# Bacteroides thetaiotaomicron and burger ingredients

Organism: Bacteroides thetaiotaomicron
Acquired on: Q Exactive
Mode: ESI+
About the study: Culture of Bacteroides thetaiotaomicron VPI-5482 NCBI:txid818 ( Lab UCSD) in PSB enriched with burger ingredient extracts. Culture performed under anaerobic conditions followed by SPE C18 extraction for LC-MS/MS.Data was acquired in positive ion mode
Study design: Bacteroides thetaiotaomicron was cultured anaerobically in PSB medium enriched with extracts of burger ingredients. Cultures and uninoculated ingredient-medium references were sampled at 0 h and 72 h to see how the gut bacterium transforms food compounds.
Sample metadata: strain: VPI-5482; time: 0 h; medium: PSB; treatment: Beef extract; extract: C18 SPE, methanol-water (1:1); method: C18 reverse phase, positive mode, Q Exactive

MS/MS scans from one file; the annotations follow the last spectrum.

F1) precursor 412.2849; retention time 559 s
strong (>30%): 76.040 [C2H6NO2+] 158.081 [C7H12NO3+] 209.133 [C16H17+] 227.144 [C16H19O+] 319.242 [C24H31+ (loss of C2H7NO3)] 337.253 [C24H33O+ (loss of C2H5NO2)] 412.285 [precursor]
medium (5-30%): 81.070 [C6H9+] 85.065 [C5H9O+] 93.070 [C7H9+] 95.086 [C7H11+] 105.070 [C8H9+] 107.086 [C8H11+] 119.086 [C9H11+] 131.086 [C10H11+] 133.101 [C10H13+] 143.086 [C11H11+] 145.101 [C11H13+] 147.117 [C11H15+] 157.101 [C12H13+] 159.117 [C12H15+] 161.133 [C12H17+] 171.117 [C13H15+] 173.133 [C13H17+] 183.116 [C14H15+] 185.133 [C14H17+] 187.149 [C14H19+] 199.149 [C15H19+] 211.149 [C16H19+] 213.164 [C16H21+] 223.149 [C17H19+] 225.164 [C17H21+] 227.180 [C17H23+] 241.196 [C18H25+] 243.175 [C17H23O+] 295.243 [C22H31+]
F2) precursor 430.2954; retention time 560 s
strong (>30%): 76.040 [C2H6NO2+] 209.133 [C16H17+] 319.242 [C24H31+] 337.253 [C24H33O+ (loss of C2H7NO3)] 412.285 [C26H38NO3+ (loss of H2O)]
medium (5-30%): 81.070 [C6H9+] 85.065 [C5H9O+] 93.070 [C7H9+] 95.086 [C7H11+] 105.070 [C8H9+] 107.086 [C8H11+] 109.102 [C8H13+] 119.086 [C9H11+] 121.101 [C9H13+] 131.086 [C10H11+] 133.101 [C10H13+] 135.117 [C10H15+] 145.101 [C11H13+] 147.117 [C11H15+] 157.102 [C12H13+] 158.081 [C7H12NO3+] 159.117 [C12H15+] 171.117 [C13H15+] 183.117 [C14H15+] 185.133 [C14H17+] 187.148 [C14H19+] 199.148 [C15H19+] 211.148 [C16H19+] 213.164 [C16H21+] 223.149 [C17H19+] 225.164 [C17H21+] 227.143 [C16H19O+] 227.179 [C17H23+] 229.159 [C16H21O+] 241.195 [C18H25+] 430.296 [precursor]
F3) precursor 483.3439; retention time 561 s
strong (>30%): 337.252 [C24H33O+] 412.285 [C26H38NO3+ (loss of H9NO3)] 430.296
medium (5-30%): 70.066 76.040 [C2H6NO2+] 158.082 [C7H12NO3+] 159.117 161.133 209.133 [C16H17+] 213.165 [C16H21+] 227.143 [C16H19O+] 227.179 241.196 246.043 282.839 319.243 [C24H31+] 358.056 448.308 466.315
F4) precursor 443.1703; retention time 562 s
strong (>30%): 69.034 [C4H5O+] 119.086 [C9H11+] 133.065 [C9H9O+] 163.039 [C9H7O3+]
medium (5-30%): 81.034 [C5H5O+] 83.049 [C5H7O+] 85.029 [C4H5O2+] 105.070 [C8H9+] 107.086 [C8H11+] 111.044 [C6H7O2+] 129.055 [C6H9O3+] 135.080 [C9H11O+] 147.044 [C9H7O2+] 147.065 [C6H11O4+]
weak (<5%): 99.044 [C5H7O2+]
F5) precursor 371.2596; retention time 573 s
strong (>30%): 335.238 [C24H31O+ (loss of 2 H2O)] 353.248 [C24H33O2+ (loss of H2O)] 371.259 [precursor]
medium (5-30%): 70.066 81.070 [C6H9+] 93.070 [C7H9+] 95.086 [C7H11+] 107.085 [C8H11+] 121.101 [C9H13+] 143.086 [C11H11+] 145.101 [C11H13+] 157.102 [C12H13+] 159.118 [C12H15+] 193.122 [C12H17O2+] 197.133 [C15H17+] 209.133 [C16H17+] 211.149 [C16H19+] 225.164 [C17H21+] 227.143 [C16H19O+] 235.148 241.160 243.174 245.155 259.169 [C17H23O2+] 299.202 311.201 317.226 [C24H29+ (loss of 3 H2O)]
weak (<5%): 105.070 [C8H9+] 111.081 119.085 [C9H11+] 175.113 177.127 199.149 [C15H19+] 223.148 [C17H19+] 293.196 293.227
F6) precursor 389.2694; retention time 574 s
strong (>30%): 335.237 [C24H31O+ (loss of 3 H2O)] 353.248 [C24H33O2+ (loss of 2 H2O)] 371.259 [C24H35O3+ (loss of H2O)]
medium (5-30%): 81.070 [C6H9+] 93.070 [C7H9+] 95.086 [C7H11+] 105.070 [C8H9+] 121.101 [C9H13+] 133.101 [C10H13+] 143.086 [C11H11+] 145.102 [C11H13+] 157.102 [C12H13+] 159.117 [C12H15+] 183.117 [C14H15+] 185.132 [C14H17+] 193.122 [C12H17O2+] 197.133 [C15H17+] 199.148 [C15H19+] 209.133 [C16H17+] 211.149 [C16H19+] 223.149 225.129 225.164 [C17H21+] 227.144 [C16H19O+] 229.160 [C16H21O+] 235.148 243.139 [C16H19O2+] 245.154 [C16H21O2+] 253.159 271.169 [C18H23O2+] 285.185 [C19H25O2+] 297.185 307.241 [C23H31+ (loss of CH6O4)] 311.201 [C21H27O2+ (loss of C3H10O2)] 317.227 [C24H29+ (loss of H8O4)] 389.271 [precursor]
F7) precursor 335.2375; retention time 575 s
strong (>30%): 209.133 [C16H17+] 227.143 [C16H19O+] 317.228 [C24H29+ (loss of H2O)] 335.240 [precursor]
medium (5-30%): 55.055 [C4H7+] 67.055 [C5H7+] 69.071 [C5H9+] 81.070 [C6H9+] 85.065 [C5H9O+] 91.054 [C7H7+] 93.070 [C7H9+] 95.086 [C7H11+] 97.065 [C6H9O+] 105.070 [C8H9+] 107.086 [C8H11+] 119.086 [C9H11+] 121.102 [C9H13+] 123.081 [C8H11O+] 131.086 [C10H11+] 145.101 [C11H13+] 155.086 [C12H11+] 157.102 [C12H13+] 169.101 [C13H13+] 171.117 [C13H15+] 183.117 [C14H15+] 187.112 [C13H15O+] 199.148 [C15H19+] 223.149 [C17H19+] 225.128 [C16H17O+] 225.164 [C17H21+] 235.148 [C18H19+] 237.165 [C18H21+ (loss of C6H10O)] 253.159 [C18H21O+ (loss of C6H10)] 263.180 [C20H23+ (loss of C4H8O)] 291.211 [C22H27+ (loss of C2H4O)] 299.201
F8) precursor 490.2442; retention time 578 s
strong (>30%): 119.086 [C9H11+]
medium (5-30%): 69.034 [C4H5O+] 129.055 [C6H9O3+] 133.065 [C9H9O+] 135.081 [C9H11O+] 147.065 [C6H11O4+] 149.060 [C9H9O2+] 165.055 [C9H9O3+] 311.113 [C15H19O7+]
weak (<5%): 445.184
F9) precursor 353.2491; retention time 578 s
strong (>30%): 235.148 [C18H19+] 245.154 [C16H21O2+] 253.159 [C18H21O+] 271.169 [C18H23O2+ (loss of C6H10)] 297.185 [C20H25O2+ (loss of C4H8)] 317.228 [C24H29+ (loss of 2 H2O)] 335.238 [C24H31O+ (loss of H2O)]
medium (5-30%): 55.055 [C4H7+] 81.070 [C6H9+] 83.086 [C6H11+] 85.065 [C5H9O+] 91.055 [C7H7+] 93.070 [C7H9+] 95.086 [C7H11+] 101.060 [C5H9O2+] 107.086 [C8H11+] 109.065 [C7H9O+] 119.086 [C9H11+] 121.101 [C9H13+] 137.060 [C8H9O2+] 143.086 [C11H11+] 145.101 [C11H13+] 155.071 157.102 [C12H13+] 169.102 [C13H13+] 171.117 [C13H15+] 183.117 [C14H15+] 185.133 [C14H17+] 199.148 [C15H19+] 209.133 [C16H17+] 225.164 [C17H21+] 227.144 [C16H19O+] 249.164 [C19H21+] 261.164 285.186 [C19H25O2+ (loss of C5H8)] 311.202 [C21H27O2+ (loss of C3H6)]
F10) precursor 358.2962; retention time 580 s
strong (>30%): 85.029 [C4H5O2+] 358.296 [precursor]
medium (5-30%): 60.081 [C3H10N+] 299.223 [C17H31O4+ (loss of C3H9N)]
weak (<5%): 197.191 [C13H25O+]
F11) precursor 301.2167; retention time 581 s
strong (>30%): 71.086 [C5H11+] 141.128 [C9H17O+] 187.113 [C13H15O+] 301.216 [precursor]
medium (5-30%): 67.055 [C5H7+] 69.070 [C5H9+] 81.070 [C6H9+] 91.054 [C7H7+] 95.086 [C7H11+] 99.081 [C6H11O+] 117.070 [C9H9+] 119.086 [C9H11+] 129.070 [C10H9+] 131.086 [C10H11+] 143.086 [C11H11+] 145.102 [C11H13+] 155.086 [C12H11+] 157.102 [C12H13+] 159.117 [C12H15+] 169.101 [C13H13+] 171.081 [C12H11O+] 171.117 [C13H15+] 173.133 [C13H17+] 175.112 [C12H15O+] 185.096 [C13H13O+] 185.133 [C14H17+] 187.148 [C14H19+] 195.117 199.112 [C14H15O+] 199.149 [C15H19+] 201.165 [C15H21+] 203.144 [C14H19O+ (loss of C6H10O)] 217.158 [C15H21O+ (loss of C5H8O)] 239.180 [C18H23+ (loss of C2H6O2)] 255.211 [C19H27+ (loss of CH2O2)] 283.206 [C20H27O+ (loss of H2O)]
F12) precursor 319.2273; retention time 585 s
strong (>30%): 67.055 [C5H7+] 69.070 [C5H9+] 71.086 [C5H11+] 91.054 [C7H7+] 99.081 [C6H11O+] 105.070 [C8H9+] 117.070 [C9H9+] 129.070 [C10H9+] 131.086 [C10H11+] 141.128 [C9H17O+] 143.086 [C11H11+] 145.101 [C11H13+] 169.102 [C13H13+] 171.117 [C13H15+] 187.112 [C13H15O+] 205.124 283.207 [C20H27O+ (loss of 2 H2O)] 301.216 [C20H29O2+ (loss of H2O)] 319.227 [precursor]
medium (5-30%): 79.055 [C6H7+] 81.070 [C6H9+] 93.070 [C7H9+] 95.086 [C7H11+] 97.065 [C6H9O+] 107.086 [C8H11+] 119.086 [C9H11+] 133.102 [C10H13+] 149.097 [C10H13O+] 155.086 [C12H11+] 159.118 [C12H15+] 161.097 [C11H13O+] 185.133 [C14H17+] 199.150 203.145 217.160 [C15H21O+] 239.180 [C18H23+ (loss of C2H8O3)]
F13) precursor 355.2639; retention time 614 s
strong (>30%): 355.264 [precursor]
medium (5-30%): 81.070 [C6H9+] 93.070 [C7H9+] 95.086 [C7H11+] 105.070 [C8H9+] 107.086 [C8H11+] 119.086 [C9H11+] 133.101 [C10H13+] 135.117 [C10H15+] 145.101 [C11H13+] 147.117 [C11H15+] 159.117 [C12H15+] 161.133 [C12H17+] 199.148 [C15H19+] 209.133 [C16H17+] 211.149 [C16H19+] 213.164 [C16H21+] 241.195 [C18H25+] 245.154 [C16H21O2+] 319.243 [C24H31+ (loss of 2 H2O)] 337.253 [C24H33O+ (loss of H2O)]
weak (<5%): 101.060 [C5H9O2+] 109.101 [C8H13+] 121.101 [C9H13+] 131.086 [C10H11+] 157.102 [C12H13+] 171.117 [C13H15+] 173.133 [C13H17+] 183.117 [C14H15+] 185.133 [C14H17+] 215.180 [C16H23+] 227.144 [C16H19O+] 227.180 [C17H23+] 247.170 [C16H23O2+] 259.170 [C17H23O2+ (loss of C7H12)] 261.185 [C17H25O2+ (loss of C7H10)]
F14) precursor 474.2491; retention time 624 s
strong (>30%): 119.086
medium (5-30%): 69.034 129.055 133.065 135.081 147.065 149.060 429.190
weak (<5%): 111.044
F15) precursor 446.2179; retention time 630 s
strong (>30%): 119.086 [C9H11+] 133.065 [C9H9O+] 147.065 [C6H11O4+]
medium (5-30%): 69.034 [C4H5O+] 83.049 [C5H7O+] 85.029 [C4H5O2+] 111.044 [C6H7O2+] 129.055 [C6H9O3+] 135.081 [C9H11O+] 149.060 [C9H9O2+]
weak (<5%): 107.086 [C8H11+]
F16) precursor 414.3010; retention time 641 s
strong (>30%): 76.040 [C2H6NO2+] 321.261 339.270 [C24H35O+ (loss of C2H5NO2)] 414.300 [precursor]
medium (5-30%): 81.070 [C6H9+] 95.086 [C7H11+] 105.070 [C8H9+] 107.086 [C8H11+] 109.101 [C8H13+] 119.086 [C9H11+] 121.101 [C9H13+] 123.117 [C9H15+] 133.101 [C10H13+] 135.117 [C10H15+] 145.101 [C11H13+] 147.117 [C11H15+] 149.133 [C11H17+] 158.082 [C7H12NO3+] 159.117 [C12H15+] 161.132 [C12H17+] 173.133 [C13H17+] 175.149 [C13H19+] 177.127 [C12H17O+] 187.149 [C14H19+] 189.164 [C14H21+] 199.149 [C15H19+] 201.164 [C15H21+] 211.148 [C16H19+] 213.164 [C16H21+] 215.180 [C16H23+] 225.164 [C17H21+] 229.159 [C16H21O+] 239.180 [C18H23+] 243.211 [C18H27+] 252.162 321.200
F17) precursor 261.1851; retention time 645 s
strong (>30%): 145.101 [C11H13+] 201.164 [C15H21+ (loss of C2H4O2)] 261.185 [precursor]
medium (5-30%): 67.055 [C5H7+] 69.070 [C5H9+] 71.086 [C5H11+] 81.070 [C6H9+] 91.054 [C7H7+] 93.070 [C7H9+] 95.085 [C7H11+] 99.081 [C6H11O+] 105.070 [C8H9+] 109.101 [C8H13+] 117.070 [C9H9+] 119.086 [C9H11+] 120.081 121.101 [C9H13+] 131.086 [C10H11+] 133.065 [C9H9O+] 133.101 [C10H13+] 141.070 [C11H9+] 147.080 [C10H11O+] 147.117 [C11H15+] 159.117 [C12H15+] 163.112 [C11H15O+ (loss of C6H10O)] 169.101 173.097 [C12H13O+ (loss of C5H12O)] 173.132 [C13H17+ (loss of C4H8O2)] 177.128 [C12H17O+ (loss of C5H8O)] 183.117 [C14H15+ (loss of C3H10O2)] 187.112 [C13H15O+ (loss of C4H10O)] 199.149 [C15H19+ (loss of C2H6O2)] 215.180 [C16H23+ (loss of CH2O2)] 225.164 [C17H21+ (loss of 2 H2O)] 243.174 [C17H23O+ (loss of H2O)] 243.212
F18) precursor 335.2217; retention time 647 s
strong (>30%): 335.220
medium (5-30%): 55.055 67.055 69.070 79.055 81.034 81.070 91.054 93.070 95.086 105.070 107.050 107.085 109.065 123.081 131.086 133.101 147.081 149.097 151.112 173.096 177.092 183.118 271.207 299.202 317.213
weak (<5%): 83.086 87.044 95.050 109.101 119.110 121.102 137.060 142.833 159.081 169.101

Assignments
F1 (412.2849): Ion formula C26H38NO3+; adduct and structure open. Co-elutes with F2, which gives this ion as a fragment: possibly formed in the source.
F2 (430.2954): Ion formula C26H40NO4+; adduct and structure open. Co-elutes with F3, which gives this ion as a fragment: possibly formed in the source.
F3 (483.3439): [M+NH4]+ of C26H43NO6. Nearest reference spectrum glycocholic acid, CC(CCC(=O)NCC(=O)O)C1CCC2C3C(O)CC4CC(O)CCC4(C)C3CC(O)C12C; the fit is partial, so an isomer is as likely.
F4 (443.1703): Best formula C24H26O8 as [M+H]+; not identified further.
F5 (371.2596): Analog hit: 12-Ketolithocholic acid | CC(CCC(=O)O)C1CCC2C3CCC4CC(O)CCC4(C)C3CC(=O)C12C | [M+H-H2O]+ | delta -2.0157 | -H2. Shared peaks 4, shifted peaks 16. That gives C24H35O3+. Treat the relationship as a lead only. Possibly an in-source product of F6.
F6 (389.2694): Ion formula C24H37O4+; adduct and structure open.
F7 (335.2375): Best ion formula, uncertain: C24H31O+. May be an in-source fragment of F5.
F8 (490.2442): Level 4: C26H36NO8+.
F9 (353.2491): Ion formula C24H33O2+; adduct and structure open.
F10 (358.2962): [M+H]+ of CAR 13:0, C20H39NO4 (rule-based lipid annotation).
F11 (301.2167): Ion formula C20H29O2+; adduct and structure open. Possibly an in-source product of F12.
F12 (319.2273): Ion formula C20H31O3+; adduct and structure open.
F13 (355.2639): Ion formula C24H35O2+; adduct and structure open. Class: Steroids and steroid derivatives.
F14 (474.2491): No annotation.
F15 (446.2179): Ion formula C24H32NO7+; adduct and structure open. This ion alone may not settle the call.
F16 (414.3010): Ion formula C26H40NO3+; adduct and structure open. Class: Steroids and steroid derivatives. May be an in-source fragment.
F17 (261.1851): Precursor ion composition C17H25O2+; no structure assigned.
F18 (335.2217): Not annotated.
